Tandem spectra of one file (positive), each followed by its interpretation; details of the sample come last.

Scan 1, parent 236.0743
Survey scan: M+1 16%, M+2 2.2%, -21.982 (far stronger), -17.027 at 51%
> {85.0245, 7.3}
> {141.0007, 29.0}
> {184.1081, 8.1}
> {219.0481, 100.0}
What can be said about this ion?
Composition C12H14NO2S+; not identified further. RT 821 s. Energy setting: 30.
Peak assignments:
- 219.0481: C12H11O2S+ loss of NH3
- 141.0007: C6H5O2S+ loss of C6H9N

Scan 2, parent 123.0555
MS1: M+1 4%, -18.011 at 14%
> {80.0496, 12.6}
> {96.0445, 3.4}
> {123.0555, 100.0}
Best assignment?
[M+H]+ of C6H6N2O: Nicotinamide, NC(=O)c1cccnc1. Class: Pyridines and derivatives. RT 656 s. Energy setting: 30.
Chance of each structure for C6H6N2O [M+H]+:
- Nicotinamide, NC(=O)c1cccnc1, p=0.93
- Isonicotinamide, NC(=O)c1ccncc1, p=0.04
- something else, p=0.03
Peak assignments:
- 123.0555: C6H7N2O+ (precursor)
- 96.0445: C5H6NO+ loss of HCN
- 80.0496: C5H6N+ loss of HNCO

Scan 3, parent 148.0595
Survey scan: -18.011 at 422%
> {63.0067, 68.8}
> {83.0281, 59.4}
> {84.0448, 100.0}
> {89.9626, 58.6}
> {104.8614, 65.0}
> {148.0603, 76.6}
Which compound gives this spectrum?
No annotation. RT 717 s. Energy setting: 30.

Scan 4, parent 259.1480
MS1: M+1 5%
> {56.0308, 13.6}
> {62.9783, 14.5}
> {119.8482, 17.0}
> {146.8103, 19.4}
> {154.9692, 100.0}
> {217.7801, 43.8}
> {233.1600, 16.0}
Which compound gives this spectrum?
Unassigned. RT 747 s. Energy setting: 30.

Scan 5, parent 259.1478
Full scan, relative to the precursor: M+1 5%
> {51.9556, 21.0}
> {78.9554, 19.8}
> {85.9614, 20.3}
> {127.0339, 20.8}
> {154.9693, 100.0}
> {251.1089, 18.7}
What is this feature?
Unassigned. RT 724 s. Energy setting: 30.

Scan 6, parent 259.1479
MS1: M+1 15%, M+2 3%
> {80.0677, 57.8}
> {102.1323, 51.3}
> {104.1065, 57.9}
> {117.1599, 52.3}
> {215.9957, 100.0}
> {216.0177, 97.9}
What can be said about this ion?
Unknown. RT 669 s. Energy setting: 30.

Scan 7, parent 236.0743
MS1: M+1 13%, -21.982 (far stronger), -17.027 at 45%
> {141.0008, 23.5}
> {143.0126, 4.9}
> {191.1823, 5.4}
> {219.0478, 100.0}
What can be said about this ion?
Composition C12H14NO2S+; not identified further. RT 789 s. Energy setting: 30.
Peak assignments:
- 219.0478: C12H11O2S+ loss of NH3
- 141.0008: C6H5O2S+ loss of C6H9N

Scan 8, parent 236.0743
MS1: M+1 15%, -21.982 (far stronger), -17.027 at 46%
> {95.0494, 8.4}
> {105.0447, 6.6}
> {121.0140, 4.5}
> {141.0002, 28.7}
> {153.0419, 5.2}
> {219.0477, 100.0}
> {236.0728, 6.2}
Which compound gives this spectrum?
[M+NH4]+ of C12H10O2S: Diphenylsulfone, O=S(=O)(c1ccccc1)c1ccccc1. Class: Benzene and substituted derivatives. RT 692 s. Energy setting: 30.
Chance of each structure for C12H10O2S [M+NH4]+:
- Diphenylsulfone, O=S(=O)(c1ccccc1)c1ccccc1, p=0.95
- something else, p=0.05
Peak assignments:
- 236.0728: C12H14NO2S+ (precursor)
- 219.0477: C12H11O2S+ loss of NH3
- 141.0002: C6H5O2S+ (piece *S(=O)(=O)c1ccccc1)
- 95.0494: C6H7O+ loss of C6H7NOS

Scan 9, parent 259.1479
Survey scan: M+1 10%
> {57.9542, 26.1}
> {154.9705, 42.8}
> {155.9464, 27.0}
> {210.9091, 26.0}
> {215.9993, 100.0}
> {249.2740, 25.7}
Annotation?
Unassigned. RT 665 s. Energy setting: 30.

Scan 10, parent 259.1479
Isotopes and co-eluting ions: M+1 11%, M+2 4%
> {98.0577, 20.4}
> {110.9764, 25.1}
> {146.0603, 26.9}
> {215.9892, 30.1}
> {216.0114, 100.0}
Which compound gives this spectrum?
Not annotated. RT 662 s. Energy setting: 30.

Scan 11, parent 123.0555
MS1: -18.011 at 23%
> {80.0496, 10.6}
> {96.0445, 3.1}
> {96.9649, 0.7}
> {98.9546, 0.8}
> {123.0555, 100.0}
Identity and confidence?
C6H7N2O+; most likely C6H6N2O as [M+H]+. No structure assigned. RT 722 s. Energy setting: 30.
Chance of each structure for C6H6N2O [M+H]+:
- Nicotinamide, NC(=O)c1cccnc1, p=0.48
- Isonicotinamide, NC(=O)c1ccncc1, p=0.34
- something else, p=0.18
Peak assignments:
- 123.0555: C6H7N2O+ (precursor)
- 96.0445: C5H6NO+ loss of HCN
- 80.0496: C5H6N+ loss of HNCO

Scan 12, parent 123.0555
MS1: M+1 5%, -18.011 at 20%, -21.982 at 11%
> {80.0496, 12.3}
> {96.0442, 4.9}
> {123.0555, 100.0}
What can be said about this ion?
[M+H]+ of C6H6N2O: Nicotinamide, NC(=O)c1cccnc1. Class: Pyridines and derivatives. RT 689 s. Energy setting: 30.
Chance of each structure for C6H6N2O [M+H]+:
- Nicotinamide, NC(=O)c1cccnc1, p=0.93
- Isonicotinamide, NC(=O)c1ccncc1, p=0.04
- something else, p=0.03
Peak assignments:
- 123.0555: C6H7N2O+ (precursor)
- 96.0442: C5H6NO+ loss of HCN
- 80.0496: C5H6N+ loss of HNCO

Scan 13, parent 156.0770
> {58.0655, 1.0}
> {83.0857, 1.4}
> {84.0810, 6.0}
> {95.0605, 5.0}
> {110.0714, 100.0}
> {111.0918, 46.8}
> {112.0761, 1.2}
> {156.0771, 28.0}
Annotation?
[M+H]+ of C6H9N3O2: histidine, NC(Cc1c[nH]cn1)C(=O)O. Class: Carboxylic acids and derivatives. RT 658 s. Energy setting: 30.
Chance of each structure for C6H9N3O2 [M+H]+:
- histidine, NC(Cc1c[nH]cn1)C(=O)O, p=0.91
- something else, p=0.09
Peak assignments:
- 156.0771: C6H10N3O2+ (precursor)
- 110.0714: C5H8N3+ histidine immonium
- 95.0605: C5H7N2+ loss of CH3NO2
- 84.0810: C5H10N+ loss of CN2O2

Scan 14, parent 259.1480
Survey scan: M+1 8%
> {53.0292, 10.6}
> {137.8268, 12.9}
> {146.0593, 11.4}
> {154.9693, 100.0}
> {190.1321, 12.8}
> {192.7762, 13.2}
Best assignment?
Unknown. RT 757 s. Energy setting: 30.

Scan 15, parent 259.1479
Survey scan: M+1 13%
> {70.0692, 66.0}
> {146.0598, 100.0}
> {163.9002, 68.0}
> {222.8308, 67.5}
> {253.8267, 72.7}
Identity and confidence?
Not annotated. RT 672 s. Energy setting: 30.

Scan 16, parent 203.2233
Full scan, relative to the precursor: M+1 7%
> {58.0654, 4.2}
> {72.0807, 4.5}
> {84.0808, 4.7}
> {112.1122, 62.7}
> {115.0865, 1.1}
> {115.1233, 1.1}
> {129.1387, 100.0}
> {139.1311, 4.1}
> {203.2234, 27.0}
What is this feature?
C10H26N4, seen as [M+H]+. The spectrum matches Spermine, NCCCNCCCCNCCCN (MSI level 2). Belongs to Organic nitrogen compounds / Organonitrogen compounds. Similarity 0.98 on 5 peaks. RT 660 s. Energy setting: 30.
Peak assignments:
- 203.2234: C10H27N4+ (precursor)
- 129.1387: C7H17N2+ (piece *CCCCNCCCN)
- 84.0808: C5H10N+ loss of C5H17N3
- 72.0807: C4H10N+ loss of C6H17N3
- 58.0654: C3H8N+ loss of C7H19N3

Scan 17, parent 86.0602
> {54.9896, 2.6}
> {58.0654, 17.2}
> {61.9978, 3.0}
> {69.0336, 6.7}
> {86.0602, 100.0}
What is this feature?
Composition C4H8NO+; not identified further. RT 900 s. Energy setting: 30.
Chance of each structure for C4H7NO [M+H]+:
- 3-ethylaziridin-2-one, CCC1NC1=O, p=0.37
- Methacrylamide, C=C(C)C(N)=O, p=0.15
- 3,3-dimethylaziridin-2-one, CC1(C)NC1=O, p=0.03
- something else, p=0.45
Peak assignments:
- 86.0602: C4H8NO+ (precursor)
- 69.0336: C4H5O+ loss of NH3
- 58.0654: C3H8N+ loss of CO

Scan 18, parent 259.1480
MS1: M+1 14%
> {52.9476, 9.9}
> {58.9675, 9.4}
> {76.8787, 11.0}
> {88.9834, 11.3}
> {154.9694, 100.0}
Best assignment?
Not annotated. RT 743 s. Energy setting: 30.

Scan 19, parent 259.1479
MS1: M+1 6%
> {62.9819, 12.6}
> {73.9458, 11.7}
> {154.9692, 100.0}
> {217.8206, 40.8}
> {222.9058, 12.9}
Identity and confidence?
Unknown. RT 732 s. Energy setting: 30.

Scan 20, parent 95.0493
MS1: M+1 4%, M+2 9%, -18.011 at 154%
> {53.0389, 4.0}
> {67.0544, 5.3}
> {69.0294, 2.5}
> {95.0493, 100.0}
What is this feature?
Composition C6H7O+; not identified further. May be an in-source fragment. RT 694 s. Energy setting: 30.
Peak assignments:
- 95.0493: C6H7O+ (precursor)
- 67.0544: C5H7+ loss of CO
- 53.0389: C4H5+ loss of C2H2O

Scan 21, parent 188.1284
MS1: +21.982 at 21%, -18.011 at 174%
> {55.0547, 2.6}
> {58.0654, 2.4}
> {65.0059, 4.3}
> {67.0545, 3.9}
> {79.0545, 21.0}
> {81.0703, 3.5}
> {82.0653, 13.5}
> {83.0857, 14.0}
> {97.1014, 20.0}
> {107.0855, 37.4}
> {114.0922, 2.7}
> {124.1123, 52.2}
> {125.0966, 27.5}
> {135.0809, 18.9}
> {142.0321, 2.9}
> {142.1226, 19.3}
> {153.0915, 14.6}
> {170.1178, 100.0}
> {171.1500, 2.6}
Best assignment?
Level 3: related to the [M+H]+ ion of Azelaic acid, O=C(O)CCCCCCCC(=O)O, with +HN -O (-0.9840 Da). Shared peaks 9, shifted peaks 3. So [M+H]+ of C9H17NO3. Treat the relationship as a lead only. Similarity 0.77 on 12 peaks. RT 734 s. Energy setting: 30.
Peak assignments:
- 170.1178: C9H16NO2+ loss of H2O
- 153.0915: C9H13O2+ loss of H2O + NH3
- 142.1226: C8H16NO+ loss of CH2O2
- 135.0809: C9H11O+ loss of 2 H2O + NH3
- 125.0966: C8H13O+ loss of CH5NO2
- 124.1123: C8H14N+ loss of CH2O2 + H2O
- 107.0855: C8H11+ loss of CH7NO3
- 97.1014: C7H13+ loss of C2H5NO3
- 83.0857: C6H11+ loss of C3H7NO3
- 82.0653: C5H8N+ loss of C4H10O3
- 81.0703: C6H9+ loss of C3H9NO3
- 79.0545: C6H7+ loss of C3H11NO3
- 67.0545: C5H7+ loss of C4H11NO3
- 55.0547: C4H7+ loss of C5H11NO3

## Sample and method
Species: Arabidopsis thaliana
Instrument: Thermo Q Exactive HF hybrid Orbitrap
Sample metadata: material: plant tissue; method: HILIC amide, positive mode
Dataset: Arabidopsis Nit1 knockout metabolomics
Accession: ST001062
